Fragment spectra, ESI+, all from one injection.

add_spectrum(title="F1", precursor_charge="1+", parent_mz=356.3519, masses=np.array([88.0763, 89.0840, 89.0904, 106.0865, 338.3430, 356.3524]), heights=np.array([1, 1, 1, 1, 2, 100]), assignment=["C4H10NO+", "", "", "C4H12NO2+", "C22H44NO+", "C22H46NO2+ (precursor)"])
Result: Tentative composition C22H46NO2+. Retention 1.7 min. Energy setting: 25.

add_spectrum(title="F2", precursor_charge="1+", parent_mz=526.4309, masses=np.array([85.1019, 89.0604, 99.1175, 133.0863, 177.1122, 191.1543, 225.9151, 327.2013, 498.6663]), heights=np.array([30, 100, 12, 100, 33, 12, 11, 28, 15]), assignment=["C6H13+", "", "C7H15+", "", "", "", "", "", ""])
Result: Ion C27H60NO8+, likely [M+NH4]+ of C27H56O8; structure open. Likely class: Organooxygen compounds. Retention 1.6 min. Energy setting: 25.
Chance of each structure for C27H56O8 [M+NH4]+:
  19% CCCCCCCCCCCCCOCCOCCOCCOCCOCCOCCOCCO
  10% CCCCCCCCCCCC(C)OCCOCCOCCOCCOCCOCCOCCO (in silico)
  71% not listed

add_spectrum(title="F3", precursor_charge="1+", parent_mz=256.2633, masses=np.array([84.8877, 88.0762, 102.0919, 212.2361, 256.2635]), heights=np.array([1, 4, 4, 1, 100]), assignment=["", "C4H10NO+", "C5H12NO+", "", "C16H34NO+ (precursor)"])
Result: The ion is C16H34NO+. Retention 1.4 min. Energy setting: 25.
Chance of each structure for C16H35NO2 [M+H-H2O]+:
  22% Lauryldiethanolamine, CCCCCCCCCCCCN(CCO)CCO
  78% not listed

add_spectrum(title="F4", precursor_charge="1+", parent_mz=482.4054, masses=np.array([85.1017, 89.0603, 104.1078, 133.0861, 177.1120, 184.0742, 216.8314, 283.1752, 465.3784]), heights=np.array([26, 100, 26, 95, 28, 15, 11, 50, 22]), assignment=["C6H13+", "", "", "", "", "", "", "", ""])
Result: The ion is C25H56NO7+. Likely class: Organooxygen compounds. Retention 1.7 min. Energy setting: 25.

add_spectrum(title="F5", precursor_charge="1+", parent_mz=482.4051, masses=np.array([85.1020, 88.0996, 89.0604, 133.0861, 177.1126, 283.1748, 390.1907]), heights=np.array([20, 12, 100, 88, 28, 27, 14]), assignment=["C6H13+", "", "", "", "", "", ""])
Result: Ion C25H56NO7+, likely [M+NH4]+ of C25H52O7; structure open. Likely class: Organooxygen compounds. Retention 2.0 min. Energy setting: 25.
Chance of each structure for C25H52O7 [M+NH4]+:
  30% CCCCCCCCCCCCCOCCOCCOCCOCCOCCOCCO
  9% CC(C)CCCCCCCCCCOCCOCCOCCOCCOCCOCCO
  61% not listed

add_spectrum(title="F6", precursor_charge="1+", parent_mz=482.4050, masses=np.array([76.9899, 85.1019, 87.0302, 87.0446, 89.0603, 99.1172, 107.0707, 111.1171, 113.1331, 125.1328, 133.0861, 151.0971, 177.1124, 195.1237, 239.1493, 283.1751, 290.0310, 465.3779]), heights=np.array([4, 35, 4, 5, 100, 10, 5, 6, 5, 5, 94, 4, 29, 5, 9, 40, 4, 28]), assignment=["", "C6H13+", "", "C4H7O2+", "", "C7H15+", "C4H11O3+", "C8H15+", "C8H17+", "C9H17+", "", "", "", "C8H19O5+", "C10H23O6+", "", "", ""])
Result: Ion C25H56NO7+, likely [M+NH4]+ of C25H52O7; structure open. Likely class: Organooxygen compounds. Retention 1.8 min. Energy setting: 25.
Chance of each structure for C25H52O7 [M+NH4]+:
  30% CCCCCCCCCCCCCOCCOCCOCCOCCOCCOCCO
  9% CC(C)CCCCCCCCCCOCCOCCOCCOCCOCCOCCO
  61% not listed

add_spectrum(title="F7", precursor_charge="1+", parent_mz=570.4581, masses=np.array([85.1018, 89.0604, 99.1174, 104.1075, 133.0861, 177.1124, 184.0735, 371.2289, 488.0677, 537.5458, 553.4269]), heights=np.array([28, 100, 6, 13, 76, 33, 18, 18, 6, 7, 11]), assignment=["C6H13+", "C4H9O2+", "C7H15+", "", "C6H13O3+", "C8H17O4+", "C9H12O4+•", "C16H35O9+", "", "", ""])
Result: Ion C29H64NO9+, likely [M+NH4]+ of C29H60O9; structure open. Likely class: Organooxygen compounds. Retention 1.6 min. Energy setting: 25.
Chance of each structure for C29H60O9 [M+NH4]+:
  26% CCCCCCCCCCCC(C)OCCOCCOCCOCCOCCOCCOCCOCCO
  14% CCCCCCCCCCCCCOCCOCCOCCOCCOCCOCCOCCOCCO
  4% CCCCCCCCCCC(CC)OCCOCCOCCOCCOCCOCCOCCOCCO (in silico)
  3% CCCCCCC(CCCCCC)OCCOCCOCCOCCOCCOCCOCCOCCO (in silico)
  53% not listed

add_spectrum(title="F8", precursor_charge="1+", parent_mz=522.3556, masses=np.array([86.0971, 104.1075, 184.0734, 522.3548]), heights=np.array([3, 3, 100, 3]), assignment=["", "", "C5H15NO4P+", "C26H53NO7P+ (precursor)"])
Result: [M+H]+ of LPC 18:1, C26H52NO7P (rule-based lipid annotation). Double-bond position and branching are not determined. Retention 1.8 min. Energy setting: 25.

add_spectrum(title="F9", precursor_charge="1+", parent_mz=496.3396, masses=np.array([86.0972, 89.0604, 104.1074, 133.0863, 184.0735, 478.3283, 496.3345]), heights=np.array([4, 5, 10, 5, 100, 4, 4]), assignment=["C5H12N+", "", "C5H14NO+", "", "C5H15NO4P+", "", ""])
Result: lysophosphatidylcholine; LPC 16:0; C24H50NO7P; [M+H]+. The spectrum gives chain length, not branching or attachment site. Retention 1.7 min. Energy setting: 25.

add_spectrum(title="F10", precursor_charge="1+", parent_mz=272.2584, masses=np.array([90.0554, 214.0064, 254.2481, 254.2723, 272.2599]), heights=np.array([13, 35, 100, 13, 79]), assignment=["C3H8NO2+", "", "C16H32NO+", "", "C16H34NO2+ (precursor)"])
Result: The ion is C16H34NO2+. Retention 1.4 min. Energy setting: 25.
Chance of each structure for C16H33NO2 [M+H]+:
  13% 3-dehydrohexadecasphinganine, CCCCCCCCCCCCCC(=O)C(N)CO
  87% not listed

add_spectrum(title="F11", precursor_charge="1+", parent_mz=496.3398, masses=np.array([85.1018, 86.0970, 89.0604, 104.1075, 104.1410, 133.0861, 184.0735, 283.1753, 344.7551, 406.1756, 478.3276, 496.3404]), heights=np.array([4, 5, 13, 72, 3, 7, 100, 7, 3, 4, 12, 27]), assignment=["C6H13+", "C5H12N+", "", "C5H14NO+", "", "", "C5H15NO4P+", "", "", "", "", "C24H51NO7P+ (precursor)"])
Result: LPC 16:0, C24H50NO7P, [M+H]+; lysophosphatidylcholine by its class-specific fragments. Retention 1.9 min. Energy setting: 25.

add_spectrum(title="F12", precursor_charge="1+", parent_mz=474.2852, masses=np.array([85.0292, 119.0859, 127.1123, 135.0806, 208.9047, 276.8335, 281.1385, 285.8116, 415.2057]), heights=np.array([9, 100, 7, 21, 7, 6, 7, 7, 6]), assignment=["C4H5O2+", "C9H11+", "C8H15O+", "C9H11O+", "", "", "", "", ""])
Result: The ion is C27H40NO6+. Retention 1.5 min. Energy setting: 25.

add_spectrum(title="F13", precursor_charge="1+", parent_mz=526.4315, masses=np.array([85.1021, 89.0604, 99.1176, 133.0863, 177.1126, 183.2128, 283.1753, 288.9005, 327.2006, 341.3051, 447.1686, 509.4014]), heights=np.array([21, 92, 9, 100, 33, 9, 10, 9, 32, 21, 9, 16]), assignment=["C6H13+", "", "C7H15+", "", "", "", "", "", "", "", "", ""])
Result: Ion C27H60NO8+, likely [M+NH4]+ of C27H56O8; structure open. Likely class: Organooxygen compounds. Retention 1.9 min. Energy setting: 25.
Chance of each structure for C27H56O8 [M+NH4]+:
  19% CCCCCCCCCCCCCOCCOCCOCCOCCOCCOCCOCCO
  10% CCCCCCCCCCCC(C)OCCOCCOCCOCCOCCOCCOCCO (in silico)
  71% not listed

add_spectrum(title="F14", precursor_charge="1+", parent_mz=288.2527, masses=np.array([88.0764, 90.9773, 102.0564, 106.0867, 116.0710, 194.9859, 223.2058, 227.2011, 250.7178, 270.2459, 288.2536]), heights=np.array([58, 8, 3, 100, 9, 3, 3, 28, 3, 3, 64]), assignment=["C4H10NO+", "", "", "C4H12NO2+", "C5H10NO2+", "", "", "C14H27O2+", "", "", "C16H34NO3+ (precursor)"])
Result: Lauryl diethanolamide, CCCCCCCCCCCC(=O)N(CCO)CCO or a close isomer (C16H33NO3, [M+H]+). Likely class: Fatty Acyls. Retention 1.3 min. Energy setting: 25.
Chance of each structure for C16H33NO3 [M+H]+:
  16% Lauryl diethanolamide, CCCCCCCCCCCC(=O)N(CCO)CCO
  84% not listed

add_spectrum(title="F15", precursor_charge="1+", parent_mz=214.2526, masses=np.array([85.1018, 117.1116, 124.0885, 203.9509, 214.2528]), heights=np.array([12, 2, 3, 2, 100]), assignment=["C6H13+", "", "", "", "C14H32N+ (precursor)"])
Result: The ion is C14H32N+. Likely class: Organonitrogen compounds. Retention 1.4 min. Energy setting: 25.

add_spectrum(title="F16", precursor_charge="1+", parent_mz=318.3003, masses=np.array([91.0549, 226.0189, 226.2529, 256.2638, 270.2798, 300.2916]), heights=np.array([100, 9, 27, 35, 12, 9]), assignment=["C7H7+", "", "", "C16H34NO+", "C17H36NO+", "C18H38NO2+"])
Result: Ion C18H40NO3+, likely [M+H]+ of C18H39NO3; structure open. Retention 1.6 min. Energy setting: 25.

add_spectrum(title="F17", precursor_charge="1+", parent_mz=328.3209, masses=np.array([129.0557, 131.0337, 145.0620, 230.2481, 284.2957, 328.3211]), heights=np.array([2, 2, 2, 11, 7, 100]), assignment=["", "", "", "C14H32NO+", "C18H38NO+", "C20H42NO2+ (precursor)"])
Result: The ion is C20H42NO2+. Retention 1.4 min. Energy setting: 25.

add_spectrum(title="F18", precursor_charge="1+", parent_mz=256.2633, masses=np.array([81.0706, 83.0860, 88.0763, 95.0861, 97.1018, 109.1017, 238.2528, 256.2635]), heights=np.array([3, 2, 2, 3, 1, 2, 1, 100]), assignment=["C6H9+", "C6H11+", "C4H10NO+", "C7H11+", "C7H13+", "C8H13+", "", "C16H34NO+ (precursor)"])
Result: The ion is C16H34NO+. Retention 1.6 min. Energy setting: 25.

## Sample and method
Sample origin: Homo sapiens
Acquired on: Thermo Q Exactive Orbitrap
This injection: blank or medium control
Extract: methanol-chloroform lipid extraction
Genotype: control shRNA (shNC)
Medium: DMEM with 10% fetal bovine serum
Material: renal cancer cells
Strain: RCC4
Method: positive ion mode
Dataset: Targeted Lipidomic Profiling of STBD1 Knockdown in Clear Cell Renal Carcinoma Cells
Accession: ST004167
